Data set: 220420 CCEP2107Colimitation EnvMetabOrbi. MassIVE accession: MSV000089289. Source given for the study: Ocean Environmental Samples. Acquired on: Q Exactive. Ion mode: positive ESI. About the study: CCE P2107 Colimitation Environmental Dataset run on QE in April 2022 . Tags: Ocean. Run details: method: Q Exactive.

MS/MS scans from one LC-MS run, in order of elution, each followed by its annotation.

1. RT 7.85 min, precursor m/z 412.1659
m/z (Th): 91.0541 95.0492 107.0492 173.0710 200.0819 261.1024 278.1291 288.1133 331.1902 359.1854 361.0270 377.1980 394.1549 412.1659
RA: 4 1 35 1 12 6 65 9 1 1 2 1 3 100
Neutral formula C25H21N3O3 ([M+H]+); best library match Coelenteramide, SMILES O=C(Cc1ccc(O)cc1)Nc1ncc(-c2ccc(O)cc2)nc1Cc1ccccc1. A positional isomer or stereoisomer could give the same spectrum.
Fragment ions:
- 91.0541 C7H7+ benzyl/tropylium
- 107.0492 C7H7O+ hydroxybenzyl
- 200.0819 C11H10N3O+
- 261.1024 C17H13N2O+ (piece *c1ncc(-c2ccc(O)cc2)nc1Cc1ccccc1)
- 278.1291 C17H16N3O+ (piece *Nc1ncc(-c2ccc(O)cc2)nc1Cc1ccccc1)
- 288.1133 C18H14N3O+
- 394.1549 C25H20N3O2+
- 412.1659 precursor

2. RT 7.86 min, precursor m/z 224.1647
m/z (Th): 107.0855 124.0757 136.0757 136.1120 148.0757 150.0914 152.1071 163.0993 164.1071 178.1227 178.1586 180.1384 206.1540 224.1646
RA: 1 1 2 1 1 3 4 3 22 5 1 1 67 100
C13H22NO2+; most likely C13H21NO2 as [M+H]+. No structure assigned. (p = 0.86).
Fragment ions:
- 150.0914 C9H12NO+
- 152.1071 C9H14NO+
- 164.1071 C10H14NO+
- 178.1227 C11H16NO+
- 206.1540 C13H20NO+
- 224.1646 precursor

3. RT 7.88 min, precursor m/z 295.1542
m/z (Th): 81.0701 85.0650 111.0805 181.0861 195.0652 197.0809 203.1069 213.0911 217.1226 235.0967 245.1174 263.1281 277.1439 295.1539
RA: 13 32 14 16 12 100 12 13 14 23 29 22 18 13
C16H23O5+; most likely C16H22O5 as [M+H]+. No structure assigned. (p = 0.77).
Structure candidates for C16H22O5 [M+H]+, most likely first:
- COC1=C(OC)C(=O)C(CC=C(C)CCCO)=C(C)C1=O (0.25)
- something else (0.75)
Fragment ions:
- 81.0701 C6H9+
- 85.0650 C5H9O+
- 111.0805 C7H11O+
- 181.0861 C10H13O3+
- 195.0652 C10H11O4+
- 197.0809 C10H13O4+
- 203.1069 C13H15O2+
- 213.0911 C14H13O2+
- 217.1226 C14H17O2+
- 235.0967 C13H15O4+
- 245.1174 C15H17O3+
- 263.1281 C15H19O4+
- 277.1439 C16H21O4+
- 295.1539 precursor

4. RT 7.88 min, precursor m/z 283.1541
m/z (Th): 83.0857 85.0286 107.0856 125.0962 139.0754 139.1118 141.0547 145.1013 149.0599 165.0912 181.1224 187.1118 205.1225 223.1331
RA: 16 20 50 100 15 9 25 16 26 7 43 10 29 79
Composition C15H23O5+; not identified further. (p = 1.00).
Fragment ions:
- 83.0857 C6H11+
- 85.0286 C4H5O2+
- 107.0856 C8H11+
- 125.0962 C8H13O+
- 139.0754 C8H11O2+
- 139.1118 C9H15O+
- 141.0547 C7H9O3+
- 145.1013 C11H13+
- 149.0599 C9H9O2+
- 165.0912 C10H13O2+
- 181.1224 C11H17O2+
- 187.1118 C13H15O+
- 205.1225 C13H17O2+
- 223.1331 C13H19O3+

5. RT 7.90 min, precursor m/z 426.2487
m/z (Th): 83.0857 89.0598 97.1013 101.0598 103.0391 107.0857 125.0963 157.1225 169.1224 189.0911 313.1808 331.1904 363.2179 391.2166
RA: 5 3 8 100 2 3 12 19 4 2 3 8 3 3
C22H36NO7+; most likely C22H32O7 as [M+NH4]+. No structure assigned. (p = 0.83).
Structure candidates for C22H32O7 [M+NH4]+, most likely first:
- COC(=O)CCCC(=O)OC1CC2C=CCCCC(C)OC(=O)C=CC(O)C2C1 (0.20)
- COC(=O)CCCC(=O)OC1C=CC(=O)OC(C)CCCC=CC2CC(O)CC21 (0.12)
- something else (0.68)
Fragment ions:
- 83.0857 C6H11+
- 97.1013 C7H13+
- 101.0598 C5H9O2+
- 125.0963 C8H13O+
- 157.1225 C9H17O2+
- 169.1224 C10H17O2+
- 331.1904 C20H27O4+

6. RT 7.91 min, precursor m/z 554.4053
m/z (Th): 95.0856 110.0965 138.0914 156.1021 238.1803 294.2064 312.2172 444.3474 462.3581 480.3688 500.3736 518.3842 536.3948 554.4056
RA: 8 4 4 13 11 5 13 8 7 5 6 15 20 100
C31H56NO7+; most likely C31H55NO7 as [M+H]+. No structure assigned. (p = 0.89).
Fragment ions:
- 95.0856 C7H11+
- 110.0965 C7H12N+
- 138.0914 C8H12NO+
- 156.1021 C8H14NO2+
- 238.1803 C14H24NO2+
- 294.2064 C17H28NO3+
- 312.2172 C17H30NO4+
- 444.3474 C28H46NO3+
- 462.3581 C28H48NO4+
- 480.3688 C28H50NO5+
- 500.3736 C31H50NO4+
- 518.3842 C31H52NO5+
- 536.3948 C31H54NO6+
- 554.4056 precursor

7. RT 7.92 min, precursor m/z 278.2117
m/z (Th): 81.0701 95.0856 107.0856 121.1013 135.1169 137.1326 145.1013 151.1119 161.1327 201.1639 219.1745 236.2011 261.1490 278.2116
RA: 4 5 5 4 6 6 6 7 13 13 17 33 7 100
C17H28NO2+; most likely C17H27NO2 as [M+H]+. No structure assigned. (p = 0.90).
Fragment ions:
- 81.0701 C6H9+
- 95.0856 C7H11+
- 107.0856 C8H11+
- 135.1169 C10H15+
- 137.1326 C10H17+
- 145.1013 C11H13+
- 151.1119 C10H15O+
- 161.1327 C12H17+
- 201.1639 C15H21+
- 219.1745 C15H23O+
- 236.2011 C15H26NO+
- 278.2116 precursor

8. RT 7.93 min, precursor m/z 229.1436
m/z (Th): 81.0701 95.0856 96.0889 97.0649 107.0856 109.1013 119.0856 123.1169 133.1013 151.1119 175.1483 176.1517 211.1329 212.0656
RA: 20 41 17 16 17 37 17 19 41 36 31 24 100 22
C12H21O4+; most likely C12H20O4 as [M+H]+. No structure assigned. (p = 0.90).
Fragment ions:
- 81.0701 C6H9+
- 95.0856 C7H11+
- 97.0649 C6H9O+
- 107.0856 C8H11+
- 109.1013 C8H13+
- 119.0856 C9H11+
- 123.1169 C9H15+
- 133.1013 C10H13+
- 151.1119 C10H15O+
- 211.1329 C12H19O3+

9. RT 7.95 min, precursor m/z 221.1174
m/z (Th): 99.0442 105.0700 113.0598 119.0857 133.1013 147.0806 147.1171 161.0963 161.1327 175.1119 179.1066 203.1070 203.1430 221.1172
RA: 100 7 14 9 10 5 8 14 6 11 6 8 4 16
Composition C13H17O3+; not identified further. (p = 1.00).
Fragment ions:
- 99.0442 C5H7O2+
- 105.0700 C8H9+
- 113.0598 C6H9O2+
- 119.0857 C9H11+
- 133.1013 C10H13+
- 147.0806 C10H11O+
- 147.1171 C11H15+
- 161.0963 C11H13O+
- 175.1119 C12H15O+
- 179.1066 C11H15O2+
- 203.1070 C13H15O2+
- 221.1172 precursor

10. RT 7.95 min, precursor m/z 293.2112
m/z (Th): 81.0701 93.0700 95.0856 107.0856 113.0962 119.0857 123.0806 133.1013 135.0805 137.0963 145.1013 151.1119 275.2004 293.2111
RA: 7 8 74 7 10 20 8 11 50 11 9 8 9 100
Composition C18H29O3+; not identified further. (p = 1.00).
Fragment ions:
- 81.0701 C6H9+
- 93.0700 C7H9+
- 95.0856 C7H11+
- 107.0856 C8H11+
- 113.0962 C7H13O+
- 119.0857 C9H11+
- 123.0806 C8H11O+
- 133.1013 C10H13+
- 135.0805 C9H11O+
- 137.0963 C9H13O+
- 145.1013 C11H13+
- 151.1119 C10H15O+
- 275.2004 C18H27O2+
- 293.2111 precursor

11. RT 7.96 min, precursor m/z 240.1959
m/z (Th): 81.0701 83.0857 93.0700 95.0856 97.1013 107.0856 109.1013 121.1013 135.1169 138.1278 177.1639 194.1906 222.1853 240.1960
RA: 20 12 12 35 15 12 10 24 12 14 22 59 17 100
Composition C14H26NO2+; not identified further. (p = 1.00).
Fragment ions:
- 81.0701 C6H9+
- 83.0857 C6H11+
- 93.0700 C7H9+
- 95.0856 C7H11+
- 97.1013 C7H13+
- 107.0856 C8H11+
- 109.1013 C8H13+
- 135.1169 C10H15+
- 138.1278 C9H16N+
- 177.1639 C13H21+
- 194.1906 C13H24N+
- 222.1853 C14H24NO+
- 240.1960 precursor

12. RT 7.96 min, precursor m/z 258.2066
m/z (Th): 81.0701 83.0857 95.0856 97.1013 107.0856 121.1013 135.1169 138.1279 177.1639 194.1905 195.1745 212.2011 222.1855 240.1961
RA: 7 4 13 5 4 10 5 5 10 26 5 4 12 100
C14H28NO3+; most likely C14H27NO3 as [M+H]+. No structure assigned. Likely class: Fatty Acyls. (p = 1.00).
Structure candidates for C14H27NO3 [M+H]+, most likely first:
- 14-amino-14-oxotetradecanoic acid, NC(=O)CCCCCCCCCCCCC(=O)O (in silico) (0.12)
- 14-amino-7-oxotetradecanoic acid, NCCCCCCCC(=O)CCCCCC(=O)O (0.06)
- something else (0.82)
Fragment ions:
- 81.0701 C6H9+
- 83.0857 C6H11+
- 95.0856 C7H11+
- 97.1013 C7H13+
- 107.0856 C8H11+
- 135.1169 C10H15+
- 138.1279 C9H16N+
- 177.1639 C13H21+
- 194.1905 C13H24N+
- 195.1745 C13H23O+
- 212.2011 C13H26NO+
- 222.1855 C14H24NO+
- 240.1961 C14H26NO2+

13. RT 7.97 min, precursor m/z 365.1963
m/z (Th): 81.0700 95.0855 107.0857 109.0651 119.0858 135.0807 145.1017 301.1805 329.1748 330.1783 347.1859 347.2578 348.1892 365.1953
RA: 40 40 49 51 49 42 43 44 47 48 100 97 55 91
C20H29O6+; most likely C20H28O6 as [M+H]+. No structure assigned. (p = 0.94).
Fragment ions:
- 81.0700 C6H9+
- 95.0855 C7H11+
- 107.0857 C8H11+
- 109.0651 C7H9O+
- 119.0858 C9H11+
- 135.0807 C9H11O+
- 145.1017 C11H13+
- 301.1805 C19H25O3+
- 329.1748 C20H25O4+
- 347.1859 C20H27O5+
- 365.1953 precursor

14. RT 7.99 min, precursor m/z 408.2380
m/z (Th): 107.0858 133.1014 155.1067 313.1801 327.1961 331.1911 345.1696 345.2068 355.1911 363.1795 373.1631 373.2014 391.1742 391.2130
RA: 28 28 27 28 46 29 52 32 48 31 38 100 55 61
C22H34NO6+; most likely C22H30O6 as [M+NH4]+. No structure assigned. (p = 0.91).
Fragment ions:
- 107.0858 C8H11+
- 133.1014 C10H13+
- 155.1067 C9H15O2+
- 313.1801 C20H25O3+
- 327.1961 C21H27O3+
- 331.1911 C20H27O4+
- 345.1696 C20H25O5+
- 345.2068 C21H29O4+
- 355.1911 C22H27O4+
- 363.1795 C20H27O6+
- 373.2014 C22H29O5+
- 391.2130 C22H31O6+

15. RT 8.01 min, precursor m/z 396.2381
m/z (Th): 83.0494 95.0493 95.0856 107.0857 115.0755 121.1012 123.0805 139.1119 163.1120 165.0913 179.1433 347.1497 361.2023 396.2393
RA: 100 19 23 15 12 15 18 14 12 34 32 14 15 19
Composition C21H34NO6+; not identified further. (p = 1.00).
Fragment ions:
- 83.0494 C5H7O+
- 95.0493 C6H7O+
- 95.0856 C7H11+
- 107.0857 C8H11+
- 115.0755 C6H11O2+
- 123.0805 C8H11O+
- 139.1119 C9H15O+
- 163.1120 C11H15O+
- 165.0913 C10H13O2+
- 179.1433 C12H19O+
- 396.2393 precursor

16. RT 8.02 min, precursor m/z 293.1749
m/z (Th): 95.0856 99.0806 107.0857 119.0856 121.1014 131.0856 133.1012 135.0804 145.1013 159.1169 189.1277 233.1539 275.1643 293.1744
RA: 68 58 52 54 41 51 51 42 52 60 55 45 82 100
Composition C17H25O4+; not identified further. (p = 1.00).
Fragment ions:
- 95.0856 C7H11+
- 99.0806 C6H11O+
- 107.0857 C8H11+
- 119.0856 C9H11+
- 131.0856 C10H11+
- 133.1012 C10H13+
- 135.0804 C9H11O+
- 145.1013 C11H13+
- 159.1169 C12H15+
- 189.1277 C13H17O+
- 233.1539 C15H21O2+
- 275.1643 C17H23O3+
- 293.1744 precursor

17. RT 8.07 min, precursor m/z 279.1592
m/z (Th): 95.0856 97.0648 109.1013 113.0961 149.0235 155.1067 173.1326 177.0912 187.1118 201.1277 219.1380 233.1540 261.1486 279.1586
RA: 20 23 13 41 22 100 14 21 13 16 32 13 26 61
C16H23O4+; most likely C16H22O4 as [M+H]+. No structure assigned. (p = 0.88).
Fragment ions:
- 95.0856 C7H11+
- 97.0648 C6H9O+
- 109.1013 C8H13+
- 113.0961 C7H13O+
- 149.0235 C8H5O3+
- 155.1067 C9H15O2+
- 173.1326 C13H17+
- 177.0912 C11H13O2+
- 187.1118 C13H15O+
- 201.1277 C14H17O+
- 219.1380 C14H19O2+
- 233.1540 C15H21O2+
- 261.1486 C16H21O3+
- 279.1586 precursor

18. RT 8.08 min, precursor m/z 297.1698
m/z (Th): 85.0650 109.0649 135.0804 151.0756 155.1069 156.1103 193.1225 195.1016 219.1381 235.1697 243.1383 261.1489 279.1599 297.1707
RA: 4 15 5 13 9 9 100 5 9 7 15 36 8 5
Composition C16H25O5+; not identified further. (p = 1.00).
Fragment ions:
- 85.0650 C5H9O+
- 109.0649 C7H9O+
- 135.0804 C9H11O+
- 151.0756 C9H11O2+
- 155.1069 C9H15O2+
- 193.1225 C12H17O2+
- 195.1016 C11H15O3+
- 219.1381 C14H19O2+
- 235.1697 C15H23O2+
- 243.1383 C16H19O2+
- 261.1489 C16H21O3+
- 279.1599 C16H23O4+
- 297.1707 precursor

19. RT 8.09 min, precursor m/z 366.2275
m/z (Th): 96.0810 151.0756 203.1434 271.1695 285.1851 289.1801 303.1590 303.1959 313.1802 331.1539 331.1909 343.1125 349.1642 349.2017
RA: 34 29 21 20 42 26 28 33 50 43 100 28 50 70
Composition C20H32NO5+; not identified further. (p = 1.00).
Fragment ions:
- 151.0756 C9H11O2+
- 203.1434 C14H19O+
- 271.1695 C18H23O2+
- 285.1851 C19H25O2+
- 289.1801 C18H25O3+
- 303.1590 C18H23O4+
- 303.1959 C19H27O3+
- 313.1802 C20H25O3+
- 331.1909 C20H27O4+
- 349.2017 C20H29O5+

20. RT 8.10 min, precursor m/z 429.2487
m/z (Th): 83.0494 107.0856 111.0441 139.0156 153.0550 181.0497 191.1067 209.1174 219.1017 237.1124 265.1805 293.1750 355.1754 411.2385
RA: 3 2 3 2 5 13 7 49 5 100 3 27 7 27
Composition C22H37O8+; not identified further. (p = 0.98).
Fragment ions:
- 153.0550 C8H9O3+
- 181.0497 C9H9O4+
- 191.1067 C12H15O2+
- 209.1174 C12H17O3+
- 219.1017 C13H15O3+
- 237.1124 C13H17O4+
- 293.1750 C17H25O4+
- 355.1754 C18H27O7+
- 411.2385 C22H35O7+
